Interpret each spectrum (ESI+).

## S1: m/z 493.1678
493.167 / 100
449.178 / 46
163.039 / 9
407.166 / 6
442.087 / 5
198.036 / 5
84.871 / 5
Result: Likely formula C22H30O11 ([M+Na]+, ion C22H30NaO11+). Confidence 0.94. RT 159 s.
Fragment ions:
- 493.167: C22H30NaO11+ precursor
- 449.178: C21H30NaO9+
- 407.166: C19H28NaO8+
- 163.039: C9H7O3+

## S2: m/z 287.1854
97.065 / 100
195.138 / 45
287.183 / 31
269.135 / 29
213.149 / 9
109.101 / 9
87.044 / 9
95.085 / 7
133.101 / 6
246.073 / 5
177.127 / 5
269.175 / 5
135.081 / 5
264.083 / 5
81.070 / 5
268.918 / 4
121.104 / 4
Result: Ion formula C15H27O5+; adduct and structure open. Confidence 0.98. RT 165 s.
Fragment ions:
- 287.183: C15H27O5+ precursor
- 269.175: C15H25O4+
- 213.149: C12H21O3+
- 195.138: C12H19O2+
- 177.127: C12H17O+
- 135.081: C9H11O+
- 133.101: C10H13+
- 109.101: C8H13+
- 97.065: C6H9O+
- 95.085: C7H11+
- 87.044: C4H7O2+
- 81.070: C6H9+

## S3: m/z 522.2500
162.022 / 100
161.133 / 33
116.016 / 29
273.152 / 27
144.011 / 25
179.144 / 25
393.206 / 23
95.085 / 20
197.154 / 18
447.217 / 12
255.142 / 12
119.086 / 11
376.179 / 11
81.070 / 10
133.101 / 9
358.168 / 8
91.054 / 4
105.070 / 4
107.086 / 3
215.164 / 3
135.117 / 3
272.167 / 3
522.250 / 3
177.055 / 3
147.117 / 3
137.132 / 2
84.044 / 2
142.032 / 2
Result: Likely formula C22H39N3O9S ([M+H]+, ion C22H40N3O9S+). Class: Carboxylic acids and derivatives. Confidence 0.99. RT 168 s.
Chance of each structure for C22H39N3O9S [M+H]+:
- NC(CCC(=O)NC(CSC(CCCCCCCCCO)CC(=O)O)C(=O)NCC(=O)O)C(=O)O (in silico) 0.17
- something else 0.83
Fragment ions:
- 522.250: C22H40N3O9S+ precursor
- 447.217: C20H35N2O7S+
- 393.206: C17H33N2O6S+
- 376.179: C17H30NO6S+
- 358.168: C17H28NO5S+
- 273.152: C14H25O3S+
- 255.142: C14H23O2S+
- 197.154: C12H21O2+
- 179.144: C12H19O+
- 162.022: C5H8NO3S+
- 161.133: C12H17+
- 144.011: C5H6NO2S+
- 133.101: C10H13+
- 119.086: C9H11+
- 116.016: C4H6NOS+
- 95.085: C7H11+
- 81.070: C6H9+

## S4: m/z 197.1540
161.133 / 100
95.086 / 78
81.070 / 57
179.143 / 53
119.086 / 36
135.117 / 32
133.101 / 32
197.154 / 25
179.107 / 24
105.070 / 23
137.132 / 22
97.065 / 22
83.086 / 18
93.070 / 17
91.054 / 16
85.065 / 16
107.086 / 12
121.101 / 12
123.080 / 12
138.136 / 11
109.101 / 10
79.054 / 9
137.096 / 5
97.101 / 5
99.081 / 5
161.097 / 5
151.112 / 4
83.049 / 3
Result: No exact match. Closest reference: 3-hydroxylauric acid, CCCCCCCCCC(O)CC(=O)O ([M+H-H2O]+ 199.1693), shifted by -2.0157 (-H2). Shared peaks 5, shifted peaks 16. Ion formula C12H21O2+. Treat the relationship as a lead only. Possibly an in-source product of S3. RT 168 s.
Fragment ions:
- 197.154: C12H21O2+ precursor
- 179.143: C12H19O+
- 161.133: C12H17+
- 137.132: C10H17+
- 137.096: C9H13O+
- 135.117: C10H15+
- 133.101: C10H13+
- 123.080: C8H11O+
- 121.101: C9H13+
- 119.086: C9H11+
- 109.101: C8H13+
- 107.086: C8H11+
- 105.070: C8H9+
- 99.081: C6H11O+
- 97.101: C7H13+
- 97.065: C6H9O+
- 95.086: C7H11+
- 93.070: C7H9+
- 91.054: C7H7+
- 85.065: C5H9O+
- 83.086: C6H11+
- 83.049: C5H7O+
- 81.070: C6H9+
- 79.054: C6H7+

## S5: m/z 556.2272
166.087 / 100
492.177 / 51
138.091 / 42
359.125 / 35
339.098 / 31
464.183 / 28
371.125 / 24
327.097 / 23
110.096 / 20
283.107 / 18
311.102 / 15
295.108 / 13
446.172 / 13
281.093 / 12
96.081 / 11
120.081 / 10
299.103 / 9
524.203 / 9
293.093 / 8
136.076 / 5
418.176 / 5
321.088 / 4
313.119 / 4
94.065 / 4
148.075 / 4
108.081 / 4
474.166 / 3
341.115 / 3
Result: Likely formula C28H33N3O9 ([M+H]+, ion C28H34N3O9+). Class: Tetrapyrroles and derivatives. Confidence 0.96. RT 174 s.
Fragment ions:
- 524.203: C27H30N3O8+
- 492.177: C26H26N3O7+
- 446.172: C25H24N3O5+
- 418.176: C24H24N3O4+
- 371.125: C19H19N2O6+
- 359.125: C18H19N2O6+
- 339.098: C18H15N2O5+
- 327.097: C17H15N2O5+
- 321.088: C18H13N2O4+
- 311.102: C17H15N2O4+
- 299.103: C16H15N2O4+
- 295.108: C17H15N2O3+
- 293.093: C17H13N2O3+
- 283.107: C16H15N2O3+
- 281.093: C16H13N2O3+
- 166.087: C9H12NO2+
- 138.091: C8H12NO+
- 136.076: C8H10NO+
- 120.081: C8H10N+
- 110.096: C7H12N+
- 96.081: C6H10N+

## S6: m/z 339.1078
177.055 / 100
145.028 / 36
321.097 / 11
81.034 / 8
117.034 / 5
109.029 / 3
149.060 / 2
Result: Ion formula C16H19O8+; adduct and structure open. Class: Cinnamic acids and derivatives. Confidence 1.00. RT 175 s.
Fragment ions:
- 321.097: C16H17O7+
- 177.055: C10H9O3+
- 145.028: C9H5O2+
- 117.034: C8H5O+
- 81.034: C5H5O+

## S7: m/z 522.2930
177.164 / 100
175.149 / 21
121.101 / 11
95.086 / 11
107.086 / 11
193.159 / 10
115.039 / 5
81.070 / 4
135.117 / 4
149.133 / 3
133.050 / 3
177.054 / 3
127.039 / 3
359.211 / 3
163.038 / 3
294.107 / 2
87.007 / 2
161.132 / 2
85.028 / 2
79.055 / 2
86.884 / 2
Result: Likely formula C24H40O11 ([M+NH4]+, ion C24H44NO11+). Confidence 0.98. RT 177 s.
Fragment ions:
- 193.159: C13H21O+
- 177.164: C13H21+
- 175.149: C13H19+
- 121.101: C9H13+
- 115.039: C5H7O3+
- 107.086: C8H11+
- 95.086: C7H11+

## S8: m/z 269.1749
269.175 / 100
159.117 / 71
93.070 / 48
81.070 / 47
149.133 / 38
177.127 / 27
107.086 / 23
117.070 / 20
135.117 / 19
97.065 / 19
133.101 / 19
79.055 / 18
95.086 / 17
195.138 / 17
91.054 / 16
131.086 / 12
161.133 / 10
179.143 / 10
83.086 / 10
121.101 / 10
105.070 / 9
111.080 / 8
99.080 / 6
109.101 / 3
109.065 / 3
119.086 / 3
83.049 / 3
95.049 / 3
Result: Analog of 1,4-dioxacyclohexadecane-5,16-dione (O=C1CCCCCCCCCCC(=O)OCCO1); mass difference +12.0000, +C. (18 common, 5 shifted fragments) Likely C15H24O4, observed as [M+H]+. The formula is firmer than the structure. RT 179 s.
Fragment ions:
- 269.175: C15H25O4+ precursor
- 195.138: C12H19O2+
- 179.143: C12H19O+
- 177.127: C12H17O+
- 161.133: C12H17+
- 159.117: C12H15+
- 149.133: C11H17+
- 135.117: C10H15+
- 133.101: C10H13+
- 131.086: C10H11+
- 121.101: C9H13+
- 119.086: C9H11+
- 117.070: C9H9+
- 111.080: C7H11O+
- 109.101: C8H13+
- 109.065: C7H9O+
- 107.086: C8H11+
- 105.070: C8H9+
- 97.065: C6H9O+
- 95.086: C7H11+
- 93.070: C7H9+
- 91.054: C7H7+
- 83.086: C6H11+
- 81.070: C6H9+
- 79.055: C6H7+

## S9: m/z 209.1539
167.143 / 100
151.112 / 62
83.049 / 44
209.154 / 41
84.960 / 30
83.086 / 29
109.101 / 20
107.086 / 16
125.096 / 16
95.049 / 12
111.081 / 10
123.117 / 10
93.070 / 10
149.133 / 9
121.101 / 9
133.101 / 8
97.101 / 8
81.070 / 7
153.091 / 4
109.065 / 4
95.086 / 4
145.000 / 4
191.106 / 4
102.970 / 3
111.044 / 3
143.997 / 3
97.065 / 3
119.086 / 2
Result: Ion formula C13H21O2+; adduct and structure open. Confidence 1.00. RT 180 s.
Fragment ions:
- 209.154: C13H21O2+ precursor
- 167.143: C11H19O+
- 151.112: C10H15O+
- 149.133: C11H17+
- 133.101: C10H13+
- 125.096: C8H13O+
- 123.117: C9H15+
- 121.101: C9H13+
- 111.081: C7H11O+
- 109.101: C8H13+
- 107.086: C8H11+
- 97.101: C7H13+
- 95.049: C6H7O+
- 93.070: C7H9+
- 83.086: C6H11+
- 83.049: C5H7O+
- 81.070: C6H9+

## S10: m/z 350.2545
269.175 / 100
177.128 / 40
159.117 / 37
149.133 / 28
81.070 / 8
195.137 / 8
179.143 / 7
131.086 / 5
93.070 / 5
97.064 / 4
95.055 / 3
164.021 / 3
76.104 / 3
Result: Ion C17H36NO6+; neutral C17H32O6, RDBE 2; structure open. RT 180 s.
Fragment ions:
- 269.175: C15H25O4+
- 179.143: C12H19O+
- 177.128: C12H17O+
- 159.117: C12H15+
- 149.133: C11H17+
- 131.086: C10H11+
- 97.064: C6H9O+
- 93.070: C7H9+
- 81.070: C6H9+

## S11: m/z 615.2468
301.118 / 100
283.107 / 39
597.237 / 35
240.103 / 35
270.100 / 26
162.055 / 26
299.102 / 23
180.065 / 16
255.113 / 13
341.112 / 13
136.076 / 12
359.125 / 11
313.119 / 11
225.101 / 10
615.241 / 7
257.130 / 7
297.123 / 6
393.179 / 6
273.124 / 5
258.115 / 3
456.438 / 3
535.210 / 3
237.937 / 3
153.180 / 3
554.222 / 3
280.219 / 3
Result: Formula only (level 4): C30H35FN4O9, [M+H]+. RT 182 s.
Fragment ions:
- 615.241: C30H36FN4O9+ precursor
- 597.237: C30H34FN4O8+
- 393.179: C15H26FN4O7+
- 341.112: C18H17N2O5+
- 301.118: C16H17N2O4+
- 299.102: C16H15N2O4+
- 297.123: C17H17N2O3+
- 283.107: C16H15N2O3+
- 257.130: C12H18FN2O3+
- 240.103: C12H15FNO3+
- 180.065: C9H10NO3+
- 162.055: C9H8NO2+
- 136.076: C8H10NO+

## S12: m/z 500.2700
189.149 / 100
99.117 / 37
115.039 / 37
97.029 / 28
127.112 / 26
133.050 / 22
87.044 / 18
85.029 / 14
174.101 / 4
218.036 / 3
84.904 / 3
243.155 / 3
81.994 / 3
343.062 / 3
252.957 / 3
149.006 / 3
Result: Likely formula C21H38O12 ([M+NH4]+, ion C21H42NO12+). Class: Fatty Acyls. Confidence 0.93. RT 188 s.
Fragment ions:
- 189.149: C10H21O3+
- 133.050: C5H9O4+
- 127.112: C8H15O+
- 115.039: C5H7O3+
- 99.117: C7H15+
- 97.029: C5H5O2+
- 87.044: C4H7O2+
- 85.029: C4H5O2+

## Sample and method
Sample origin: Cucumis melo
MS platform: q-exactive
Treatment: untreated seeds (control)
Material: leaf
Time: 45 days plant
Data set: Bacterized plants 2 - control and 3610
Repository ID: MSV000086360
